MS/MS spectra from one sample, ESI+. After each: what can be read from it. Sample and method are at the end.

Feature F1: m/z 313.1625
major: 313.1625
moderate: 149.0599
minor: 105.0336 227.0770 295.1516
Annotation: Likely formula C14H26O6 ([M+Na]+, ion C14H26NaO6+). Another ion of the same compound would help confirm this. (p = 0.92). tR 2.9 min.

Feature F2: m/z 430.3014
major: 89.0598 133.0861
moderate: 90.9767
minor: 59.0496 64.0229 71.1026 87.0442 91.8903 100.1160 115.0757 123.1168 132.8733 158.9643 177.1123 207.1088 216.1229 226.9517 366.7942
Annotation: Fragments: 133.0861 C6H13O3+, 89.0598 C4H9O2+. Likely formula C19H40O9 ([M+NH4]+, ion C19H44NO9+). (p = 0.92). tR 2.8 min.
Chance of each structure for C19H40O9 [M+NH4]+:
  CC(CO)OCC(C)OCC(C)OCCOCCOCCOCCOCCO (in silico): 0.15
  CCCOCCOCCOCCOCCOCCOCCOCCOCCO: 0.07
  CC(C)OCCOCCOCCOCCOCCOCCOCCOCCO: 0.04
  CC(O)COC(C)COC(C)COCCOCCOCCOCCOCCO (in silico): 0.03
  something else: 0.71

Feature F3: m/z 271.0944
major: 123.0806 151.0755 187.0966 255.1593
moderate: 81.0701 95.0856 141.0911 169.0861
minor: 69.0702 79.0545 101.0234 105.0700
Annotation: Ion formula C14H16NaO4+; adduct and structure open. Another ion of the same compound would help confirm this. (p = 0.93). tR 2.9 min.

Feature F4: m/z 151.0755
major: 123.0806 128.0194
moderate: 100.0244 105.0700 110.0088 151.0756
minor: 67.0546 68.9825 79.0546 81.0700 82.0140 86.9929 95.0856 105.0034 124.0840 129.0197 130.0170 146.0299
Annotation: Assigned ions: 123.0806 C8H11O+, 105.0700 C8H9+, 95.0856 C7H11+, 67.0546 C5H7+. Ion formula C9H11O2+; adduct and structure open. (p = 0.96). tR 2.9 min.

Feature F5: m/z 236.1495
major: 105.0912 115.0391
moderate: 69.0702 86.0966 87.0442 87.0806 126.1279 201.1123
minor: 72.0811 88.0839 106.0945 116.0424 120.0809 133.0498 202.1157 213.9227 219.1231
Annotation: Fragment formulas: 115.0391 C5H7O3+, 105.0912 C5H13O2+. Ion formula C10H22NO5+; adduct and structure open. (p = 1.00). tR 2.7 min.

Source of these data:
Organism or sample type: Mus musculus
Instrument: Q Exactive
Method: C18 positive mode DDA Q Exactive
Material: serum
Dataset: Maternal Infant Mouse Antibiotics
Repository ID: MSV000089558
